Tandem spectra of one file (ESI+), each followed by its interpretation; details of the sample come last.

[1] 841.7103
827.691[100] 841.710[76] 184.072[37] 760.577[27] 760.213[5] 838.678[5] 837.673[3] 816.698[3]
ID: [M+H]+ of SM 44:2;O2, C49H97N2O6P. RT 8.6 min.
Peak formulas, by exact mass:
841.710 precursor
827.691 C48H96N2O6P+ (loss of CH2)
184.072 C5H15NO4P+

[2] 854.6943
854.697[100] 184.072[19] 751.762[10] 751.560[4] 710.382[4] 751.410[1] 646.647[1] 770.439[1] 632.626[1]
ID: ether phosphatidylcholine; PC O-42:3; C50H96NO7P; [M+H]+. RT 9.0 min.
Peak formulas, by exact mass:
854.697 precursor
184.072 C5H15NO4P+

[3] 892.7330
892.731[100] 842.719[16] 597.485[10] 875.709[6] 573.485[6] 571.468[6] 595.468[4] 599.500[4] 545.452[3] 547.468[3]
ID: Ion formula C57H98NO6+; adduct and structure open. Class: Glycerolipids. RT 9.8 min.
Peak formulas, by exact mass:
892.731 precursor
875.709 C57H95O6+ (loss of NH3)
842.719 C53H96NO6+ (loss of C4H2)
599.500 C39H67O4+
597.485 C39H65O4+
595.468 C39H63O4+
573.485 C37H65O4+
571.468 C37H63O4+
547.468 C35H63O4+
545.452 C35H61O4+

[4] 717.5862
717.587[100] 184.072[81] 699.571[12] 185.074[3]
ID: sphingomyelin; SM 35:1;O2; C40H81N2O6P; [M+H]+. Only the total of carbons and double bonds is known. RT 5.9 min.
Peak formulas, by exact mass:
717.587 precursor
184.072 C5H15NO4P+

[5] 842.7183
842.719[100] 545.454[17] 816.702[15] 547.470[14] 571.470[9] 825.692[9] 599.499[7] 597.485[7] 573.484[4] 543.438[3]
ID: Ion formula C53H96NO6+; adduct and structure open. Class: Glycerolipids. RT 9.8 min.
Peak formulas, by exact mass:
842.719 precursor
825.692 C53H93O6+ (loss of NH3)
816.702 C51H94NO6+ (loss of C2H2)
599.499 C39H67O4+
597.485 C39H65O4+
573.484 C37H65O4+
571.470 C37H63O4+
547.470 C35H63O4+
545.454 C35H61O4+
543.438 C35H59O4+

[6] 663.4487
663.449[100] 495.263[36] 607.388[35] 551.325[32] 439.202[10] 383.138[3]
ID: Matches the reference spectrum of Tris(2,4-di-tert-butylphenyl)phosphate. Formula C42H63O4P, ion [M+H]+, structure CC(C)(C)c1ccc(OP(=O)(Oc2ccc(C(C)(C)C)cc2C(C)(C)C)Oc2ccc(C(C)(C)C)cc2C(C)(C)C)c(C(C)(C)C)c1. A positional isomer or stereoisomer could give the same spectrum. RT 7.7 min.
Peak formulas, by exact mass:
663.449 precursor
607.388 C38H56O4P+ (loss of C4H8)
551.325 C34H48O4P+
495.263 C30H40O4P+
439.202 C26H32O4P+
383.138 C22H24O4P+

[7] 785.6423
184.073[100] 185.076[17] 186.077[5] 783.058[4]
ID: [M+H]+ of SM 40:2;O2, C45H89N2O6P. RT 6.4 min.
Peak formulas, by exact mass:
184.073 C5H15NO4P+

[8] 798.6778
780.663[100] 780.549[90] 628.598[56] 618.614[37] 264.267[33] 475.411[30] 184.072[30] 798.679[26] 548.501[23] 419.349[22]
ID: Fragments are those of a hexosylceramide. Mass fits HexCer 18:1;O2/23:0, C47H91NO8, as [M+H]+. Double-bond positions are not determined. RT 8.2 min.
Peak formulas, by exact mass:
798.679 precursor
780.663 C47H90NO7+ (loss of H2O)
618.614 C41H80NO2+
548.501 C35H66NO3+
419.349 C27H47O3+
264.267 C18H34N+

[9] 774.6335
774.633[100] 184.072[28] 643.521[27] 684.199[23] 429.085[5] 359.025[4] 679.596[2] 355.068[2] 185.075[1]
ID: Level 3: PC O-36:1 | C44H88NO7P | [M+H]+. Only the total of carbons and double bonds is known. RT 8.1 min.
Peak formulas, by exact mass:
774.633 precursor
679.596 C39H84O6P+ (loss of C5H5NO)
643.521 C41H72O3P+
184.072 C5H15NO4P+

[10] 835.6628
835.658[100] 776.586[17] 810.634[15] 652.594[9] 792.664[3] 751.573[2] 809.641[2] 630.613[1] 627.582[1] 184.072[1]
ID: [M+Na]+ of SM 42:2;O2, C47H93N2O6P. RT 8.0 min.
Peak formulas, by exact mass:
835.658 precursor
792.664 C46H92NNaO5P+ (loss of HNCO)
776.586 C44H84NNaO6P+ (loss of C3H9N)
751.573 C41H81N2NaO6P+ (loss of C6H12)

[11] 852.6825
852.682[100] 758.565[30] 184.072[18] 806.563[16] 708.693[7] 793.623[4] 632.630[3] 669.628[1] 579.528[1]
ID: ether phosphatidylcholine; PC O-42:4; C50H94NO7P; [M+H]+. RT 8.9 min.
Peak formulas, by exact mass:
852.682 precursor
632.630 C42H82NO2+
184.072 C5H15NO4P+

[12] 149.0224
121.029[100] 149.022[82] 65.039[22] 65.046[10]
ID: Ion formula C8H5O3+; adduct and structure open. RT 8.9 min.
Peak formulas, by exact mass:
149.022 precursor
121.029 C7H5O2+ (loss of CO)
65.039 C5H5+ (loss of C3O3)

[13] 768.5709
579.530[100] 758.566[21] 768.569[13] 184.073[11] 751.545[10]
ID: [M+NH4]+ of PG 34:0, C40H79O10P (rule-based lipid annotation). RT 6.3 min.
Peak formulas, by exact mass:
768.569 precursor
751.545 C40H80O10P+ (loss of NH3)
579.530 C37H71O4+

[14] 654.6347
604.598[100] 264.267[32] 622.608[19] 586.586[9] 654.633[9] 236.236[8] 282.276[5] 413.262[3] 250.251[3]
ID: Tentative composition C41H84NO4+. RT 8.5 min.
Peak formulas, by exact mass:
654.633 precursor
622.608 C40H80NO3+ (loss of CH4O)
604.598 C40H78NO2+ (loss of CH6O2)
586.586 C40H76NO+ (loss of CH8O3)
282.276 C18H36NO+
264.267 C18H34N+
236.236 C16H30N+

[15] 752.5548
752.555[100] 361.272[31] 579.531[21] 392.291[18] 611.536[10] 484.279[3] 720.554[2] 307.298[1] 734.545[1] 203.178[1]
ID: Ion formula C43H79NO7P+; adduct and structure open. RT 7.4 min.
Peak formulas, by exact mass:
752.555 precursor
611.536 C41H71O3+
579.531 C37H71O4+
484.279 C25H43NO6P+
361.272 C23H37O3+
307.298 C21H39O+

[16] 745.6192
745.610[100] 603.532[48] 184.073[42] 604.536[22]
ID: Fragments are those of a sphingomyelin. Mass fits SM 37:1;O2, C42H85N2O6P, as [M+H]+. RT 7.0 min.
Peak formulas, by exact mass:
184.073 C5H15NO4P+

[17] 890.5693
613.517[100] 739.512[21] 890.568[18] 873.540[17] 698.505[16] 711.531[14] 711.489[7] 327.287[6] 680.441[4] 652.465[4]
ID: Lipid: PI 37:4 (C46H81O13P, [M+NH4]+). Only the total of carbons and double bonds is known. RT 5.5 min.
Peak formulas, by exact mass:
890.568 precursor
873.540 C46H82O13P+ (loss of NH3)
711.531 C41H76O7P+
613.517 C40H69O4+
327.287 C20H39O3+

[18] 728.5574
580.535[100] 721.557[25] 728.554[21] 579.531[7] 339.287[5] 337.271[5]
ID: Ion formula C41H79NO7P+; adduct and structure open. RT 7.4 min.
Peak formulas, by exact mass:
728.554 precursor
579.531 C37H71O4+
339.287 C21H39O3+
337.271 C21H37O3+

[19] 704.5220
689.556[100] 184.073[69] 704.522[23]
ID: [M+H]+ of PC 30:1, C38H74NO8P (rule-based lipid annotation). RT 5.6 min.
Peak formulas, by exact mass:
704.522 precursor
184.073 C5H15NO4P+

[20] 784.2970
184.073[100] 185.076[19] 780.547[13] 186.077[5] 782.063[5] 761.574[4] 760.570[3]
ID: No annotation. RT 6.4 min.

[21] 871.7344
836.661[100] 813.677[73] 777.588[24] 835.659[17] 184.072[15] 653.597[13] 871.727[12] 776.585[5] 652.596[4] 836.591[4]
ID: Unassigned. RT 8.0 min.

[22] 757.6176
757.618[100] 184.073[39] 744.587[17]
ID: Ion C43H86N2O6P+, likely [M+H]+ of C43H85N2O6P; structure open. Class: Sphingolipids. RT 6.9 min.
Peak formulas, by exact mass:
757.618 precursor
184.073 C5H15NO4P+

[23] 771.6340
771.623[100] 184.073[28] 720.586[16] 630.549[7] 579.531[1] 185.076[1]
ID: Lipid: SM 39:2;O2 (C44H87N2O6P, [M+H]+). RT 7.2 min.
Peak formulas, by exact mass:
184.073 C5H15NO4P+

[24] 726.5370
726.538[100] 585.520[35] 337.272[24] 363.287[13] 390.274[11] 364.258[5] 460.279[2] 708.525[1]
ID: Ion formula C41H77NO7P+; adduct and structure open. Class: Glycerophospholipids. RT 7.0 min.
Peak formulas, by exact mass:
726.538 precursor
585.520 C39H69O3+
460.279 C23H43NO6P+
390.274 C20H41NO4P+
364.258 C18H39NO4P+
363.287 C23H39O3+
337.272 C21H37O3+

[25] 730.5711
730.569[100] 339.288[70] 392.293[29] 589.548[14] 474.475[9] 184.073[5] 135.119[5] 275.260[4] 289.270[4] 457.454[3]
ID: Ion formula C41H81NO7P+; adduct and structure open. RT 7.9 min.
Peak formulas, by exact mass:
730.569 precursor
339.288 C21H39O3+
184.073 C5H15NO4P+

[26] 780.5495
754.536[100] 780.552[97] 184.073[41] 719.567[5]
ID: Ion C44H79NO8P+, likely [M+H]+ of C44H78NO8P; structure open. Class: Glycerophospholipids. RT 5.7 min.
Peak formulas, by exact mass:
780.552 precursor
754.536 C42H77NO8P+ (loss of C2H2)
184.073 C5H15NO4P+

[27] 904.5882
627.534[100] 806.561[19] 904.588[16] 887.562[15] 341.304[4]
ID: Ion C47H87NO13P+, likely [M+NH4]+ of C47H83O13P; structure open. Class: Glycerophospholipids. RT 5.9 min.
Peak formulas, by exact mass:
904.588 precursor
887.562 C47H84O13P+ (loss of NH3)
627.534 C41H71O4+
341.304 C21H41O3+

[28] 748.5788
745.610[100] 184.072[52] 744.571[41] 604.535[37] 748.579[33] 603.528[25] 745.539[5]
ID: Level 3: PC 33:0 | C41H82NO8P | [M+H]+. Sum composition; the individual chains are not resolved. RT 7.1 min.
Peak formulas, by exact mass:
748.579 precursor
184.072 C5H15NO4P+

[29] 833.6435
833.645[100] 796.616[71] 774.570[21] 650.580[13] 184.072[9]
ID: [M+Na]+ of SM 42:3;O2, C47H91N2O6P. RT 7.5 min.
Peak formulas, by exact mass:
833.645 precursor
774.570 C44H82NNaO6P+ (loss of C3H9N)

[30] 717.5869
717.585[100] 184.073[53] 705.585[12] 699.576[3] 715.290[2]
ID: Level 3: SM 35:1;O2 | C40H81N2O6P | [M+H]+. Only the total of carbons and double bonds is known. RT 6.3 min.
Peak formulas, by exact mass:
717.585 precursor
699.576 C40H80N2O5P+ (loss of H2O)
184.073 C5H15NO4P+

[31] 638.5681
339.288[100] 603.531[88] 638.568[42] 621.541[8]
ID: Ion C39H76NO5+, likely [M+NH4]+ of C39H72O5; structure open. Class: Glycerolipids. RT 8.1 min.
Peak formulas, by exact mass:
638.568 precursor
621.541 C39H73O5+ (loss of NH3)
603.531 C39H71O4+ (loss of H2O + NH3)
339.288 C21H39O3+

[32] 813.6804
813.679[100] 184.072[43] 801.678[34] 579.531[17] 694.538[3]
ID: sphingomyelin; SM 42:2;O2; C47H93N2O6P; [M+H]+. Only the total of carbons and double bonds is known. RT 9.6 min.
Peak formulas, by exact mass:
813.679 precursor
184.072 C5H15NO4P+

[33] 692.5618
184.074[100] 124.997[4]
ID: [M+H]+ of PC O-30:0, C38H78NO7P. RT 6.6 min.

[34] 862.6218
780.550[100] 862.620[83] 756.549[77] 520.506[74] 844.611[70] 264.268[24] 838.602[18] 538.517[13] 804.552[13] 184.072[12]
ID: Ion C46H88NO13+, likely [M+H]+ of C46H87NO13; structure open. Class: Sphingolipids. RT 5.9 min.
Peak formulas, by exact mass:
862.620 precursor
844.611 C46H86NO12+ (loss of H2O)
780.550 C40H78NO13+ (loss of C6H10)
756.549 C38H78NO13+
538.517 C34H68NO3+
520.506 C34H66NO2+
264.268 C18H34N+

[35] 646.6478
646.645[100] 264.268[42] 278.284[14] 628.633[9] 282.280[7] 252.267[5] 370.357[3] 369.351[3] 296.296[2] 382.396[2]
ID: Cer 43:1;O2, C43H85NO3, [M+H-H2O]+; ceramide by its class-specific fragments. RT 9.2 min.
Peak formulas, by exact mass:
646.645 precursor
628.633 C43H82NO+ (loss of H2O)
296.296 C19H38NO+
282.280 C18H36NO+
278.284 C19H36N+
264.268 C18H34N+
252.267 C17H34N+

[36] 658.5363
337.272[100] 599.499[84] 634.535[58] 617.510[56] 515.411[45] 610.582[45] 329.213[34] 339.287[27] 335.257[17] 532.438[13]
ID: Ion formula C41H72NO5+; adduct and structure open. Class: Glycerolipids. RT 7.3 min.
Peak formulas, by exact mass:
617.510 C39H69O5+ (loss of C2H3N)
599.499 C39H67O4+ (loss of C2H5NO)
532.438 C33H58NO4+
515.411 C33H55O4+
339.287 C21H39O3+
337.272 C21H37O3+
335.257 C21H35O3+

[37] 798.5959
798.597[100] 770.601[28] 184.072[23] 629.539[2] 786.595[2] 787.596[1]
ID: Ion formula C45H85NO8P+; adduct and structure open. Class: Glycerophospholipids. RT 7.0 min.
Peak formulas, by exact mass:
798.597 precursor
770.601 C44H85NO7P+ (loss of CO)
184.072 C5H15NO4P+

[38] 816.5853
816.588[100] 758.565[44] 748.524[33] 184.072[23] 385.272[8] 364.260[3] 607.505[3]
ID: ether phosphatidylcholine; PC O-40:8; C48H82NO7P; [M+H]+. Sum composition; the individual chains are not resolved. RT 6.7 min.
Peak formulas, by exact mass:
816.588 precursor
748.524 C43H75NO7P+ (loss of C5H8)
184.072 C5H15NO4P+

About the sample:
Source: Homo sapiens
Study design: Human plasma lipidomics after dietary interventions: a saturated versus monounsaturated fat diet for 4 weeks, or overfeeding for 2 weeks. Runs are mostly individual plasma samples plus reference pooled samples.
Material: plasma
Data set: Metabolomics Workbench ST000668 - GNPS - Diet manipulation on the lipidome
